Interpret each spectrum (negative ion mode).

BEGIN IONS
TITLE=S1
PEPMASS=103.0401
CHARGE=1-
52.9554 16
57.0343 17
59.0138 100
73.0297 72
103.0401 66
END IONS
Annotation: The ion is C4H7O3-. Likely class: Organooxygen compounds. Eluted at 1.9 min. Collision energy 40.

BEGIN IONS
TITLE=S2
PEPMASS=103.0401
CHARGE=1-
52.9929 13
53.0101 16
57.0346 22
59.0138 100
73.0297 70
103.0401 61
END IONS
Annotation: The ion is C4H7O3-. Likely class: Organooxygen compounds. Eluted at 3.2 min. Collision energy 40.

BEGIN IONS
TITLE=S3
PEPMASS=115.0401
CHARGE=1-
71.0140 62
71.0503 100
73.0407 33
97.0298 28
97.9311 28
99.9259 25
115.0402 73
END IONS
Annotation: The ion is C5H7O3-. Eluted at 2.6 min. Collision energy 40.

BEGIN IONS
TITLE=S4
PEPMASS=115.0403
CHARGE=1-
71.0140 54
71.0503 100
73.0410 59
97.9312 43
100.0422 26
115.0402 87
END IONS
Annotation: The ion is C5H7O3-. Eluted at 2.4 min. Collision energy 40.

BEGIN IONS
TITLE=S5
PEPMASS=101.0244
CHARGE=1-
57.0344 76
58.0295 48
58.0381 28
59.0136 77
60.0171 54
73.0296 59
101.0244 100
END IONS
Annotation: The ion is C4H5O3-. Eluted at 2.3 min. Collision energy 40.

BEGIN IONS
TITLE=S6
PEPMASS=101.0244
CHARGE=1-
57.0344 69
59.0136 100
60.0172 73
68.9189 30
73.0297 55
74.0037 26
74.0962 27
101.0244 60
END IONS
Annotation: The ion is C4H5O3-. Eluted at 2.7 min. Collision energy 40.

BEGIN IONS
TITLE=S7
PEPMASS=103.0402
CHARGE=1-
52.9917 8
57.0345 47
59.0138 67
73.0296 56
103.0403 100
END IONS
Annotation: The ion is C4H7O3-. Likely class: Organooxygen compounds. Eluted at 3.9 min. Collision energy 40.

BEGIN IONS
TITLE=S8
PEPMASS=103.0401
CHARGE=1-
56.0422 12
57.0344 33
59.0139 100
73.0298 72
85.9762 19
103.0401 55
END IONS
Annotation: The ion is C4H7O3-. Likely class: Organooxygen compounds. Eluted at 2.7 min. Collision energy 40.

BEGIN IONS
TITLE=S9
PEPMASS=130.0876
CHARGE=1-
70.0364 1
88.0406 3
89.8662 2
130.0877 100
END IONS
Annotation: The ion is C6H12NO2-. Eluted at 3.4 min. Collision energy 40.

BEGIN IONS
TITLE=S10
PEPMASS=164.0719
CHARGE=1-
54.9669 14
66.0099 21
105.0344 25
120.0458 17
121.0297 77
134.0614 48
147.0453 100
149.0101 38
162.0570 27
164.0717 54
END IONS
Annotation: Ion C9H10NO2-, likely [M-H]- of C9H11NO2; structure open. Eluted at 3.6 min. Collision energy 40.
Candidates for C9H11NO2 [M-H]-, with the chance of each: N-(2-Hydroxyethyl)benzamide, O=C(NCCO)c1ccccc1 0.36; Phenylalanine, NC(Cc1ccccc1)C(=O)O 0.05; something else 0.59

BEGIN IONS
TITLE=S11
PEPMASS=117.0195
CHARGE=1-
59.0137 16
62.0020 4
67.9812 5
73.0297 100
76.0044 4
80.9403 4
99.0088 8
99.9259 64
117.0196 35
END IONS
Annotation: The ion is C4H5O4-. Eluted at 3.3 min. Collision energy 40.

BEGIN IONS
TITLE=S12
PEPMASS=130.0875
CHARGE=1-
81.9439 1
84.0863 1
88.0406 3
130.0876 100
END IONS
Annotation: The ion is C6H12NO2-. Eluted at 2.4 min. Collision energy 40.

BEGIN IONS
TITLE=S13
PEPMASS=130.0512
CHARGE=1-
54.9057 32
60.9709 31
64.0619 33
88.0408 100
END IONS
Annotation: The ion is C5H8NO3-. Eluted at 3.5 min. Collision energy 40.

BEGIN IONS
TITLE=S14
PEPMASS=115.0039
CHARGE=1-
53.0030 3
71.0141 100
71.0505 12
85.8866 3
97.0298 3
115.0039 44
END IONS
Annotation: Ion C4H3O4-, likely [M-H]- of C4H4O4; structure open. Eluted at 3.7 min. Collision energy 40.
Candidates for C4H4O4 [M-H]-, with the chance of each: Fumaric acid, O=C(O)C=CC(=O)O 0.08; 3-hydroxy-4-oxobut-2-enoic acid, O=CC(O)=CC(=O)O 0.04; something else 0.88

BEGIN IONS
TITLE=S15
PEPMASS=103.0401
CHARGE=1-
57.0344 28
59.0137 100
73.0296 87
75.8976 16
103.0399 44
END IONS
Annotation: The ion is C4H7O3-. Likely class: Organooxygen compounds. Eluted at 2.9 min. Collision energy 40.

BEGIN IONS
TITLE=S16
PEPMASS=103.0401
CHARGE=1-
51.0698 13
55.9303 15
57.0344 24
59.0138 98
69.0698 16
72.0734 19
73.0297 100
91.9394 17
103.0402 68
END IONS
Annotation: The ion is C4H7O3-. Likely class: Organooxygen compounds. Eluted at 2.3 min. Collision energy 40.

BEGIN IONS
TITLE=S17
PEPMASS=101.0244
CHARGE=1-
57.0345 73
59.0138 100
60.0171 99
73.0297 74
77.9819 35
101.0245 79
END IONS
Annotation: The ion is C4H5O3-. Eluted at 2.5 min. Collision energy 40.

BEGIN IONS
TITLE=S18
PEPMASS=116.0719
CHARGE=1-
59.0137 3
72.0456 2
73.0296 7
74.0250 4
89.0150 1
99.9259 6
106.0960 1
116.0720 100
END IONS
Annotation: The ion is C5H10NO2-. Likely class: Carboxylic acids and derivatives. Eluted at 3.6 min. Collision energy 40.

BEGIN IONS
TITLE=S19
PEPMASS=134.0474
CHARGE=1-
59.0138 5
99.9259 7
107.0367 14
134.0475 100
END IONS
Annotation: The ion is C5H4N5-. Eluted at 2.7 min. Collision energy 40.

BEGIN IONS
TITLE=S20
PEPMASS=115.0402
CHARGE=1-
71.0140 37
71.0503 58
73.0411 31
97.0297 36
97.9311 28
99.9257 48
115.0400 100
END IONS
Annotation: The ion is C5H7O3-. Eluted at 2.8 min. Collision energy 40.

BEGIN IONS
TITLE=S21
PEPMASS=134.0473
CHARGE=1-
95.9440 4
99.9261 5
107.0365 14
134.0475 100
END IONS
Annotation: The ion is C5H4N5-. Eluted at 3.3 min. Collision energy 40.

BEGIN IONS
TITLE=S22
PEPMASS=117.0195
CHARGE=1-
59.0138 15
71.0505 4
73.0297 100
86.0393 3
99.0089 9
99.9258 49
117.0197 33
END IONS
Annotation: The ion is C4H5O4-. Eluted at 3.7 min. Collision energy 40.

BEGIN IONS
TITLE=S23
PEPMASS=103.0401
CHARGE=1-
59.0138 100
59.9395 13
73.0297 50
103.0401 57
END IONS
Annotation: The ion is C4H7O3-. Eluted at 2.1 min. Collision energy 40.

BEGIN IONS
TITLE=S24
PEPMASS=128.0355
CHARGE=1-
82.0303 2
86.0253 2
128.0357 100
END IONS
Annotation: The ion is C5H6NO3-. Likely class: Carboxylic acids and derivatives. Eluted at 3.3 min. Collision energy 40.

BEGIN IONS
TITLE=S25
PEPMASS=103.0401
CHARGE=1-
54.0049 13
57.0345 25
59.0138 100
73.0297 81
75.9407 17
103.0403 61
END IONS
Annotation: The ion is C4H7O3-. Likely class: Organooxygen compounds. Eluted at 2.5 min. Collision energy 40.

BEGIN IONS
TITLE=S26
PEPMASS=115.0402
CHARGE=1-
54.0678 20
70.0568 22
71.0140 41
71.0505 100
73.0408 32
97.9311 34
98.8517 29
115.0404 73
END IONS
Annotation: The ion is C5H7O3-. Eluted at 3.0 min. Collision energy 40.

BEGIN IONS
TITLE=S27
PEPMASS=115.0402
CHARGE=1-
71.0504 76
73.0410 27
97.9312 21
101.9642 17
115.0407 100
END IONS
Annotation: The ion is C5H7O3-. Eluted at 3.6 min. Collision energy 40.

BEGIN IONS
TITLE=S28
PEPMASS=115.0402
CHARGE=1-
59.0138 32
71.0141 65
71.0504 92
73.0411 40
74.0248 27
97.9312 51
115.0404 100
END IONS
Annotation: The ion is C5H7O3-. Eluted at 2.2 min. Collision energy 40.

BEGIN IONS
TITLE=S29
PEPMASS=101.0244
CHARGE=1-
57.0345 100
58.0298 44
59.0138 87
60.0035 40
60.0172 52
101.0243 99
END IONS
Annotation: The ion is C4H5O3-. Eluted at 2.1 min. Collision energy 40.

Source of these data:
Organism or sample type: Mus musculus
Acquired on: Thermo Q Exactive Plus Orbitrap
Time: 16 hours
Treatment: IL-4
Dose: 20 ng/mL
Material: bone marrow-derived macrophages
Genotype: wild type
Sample: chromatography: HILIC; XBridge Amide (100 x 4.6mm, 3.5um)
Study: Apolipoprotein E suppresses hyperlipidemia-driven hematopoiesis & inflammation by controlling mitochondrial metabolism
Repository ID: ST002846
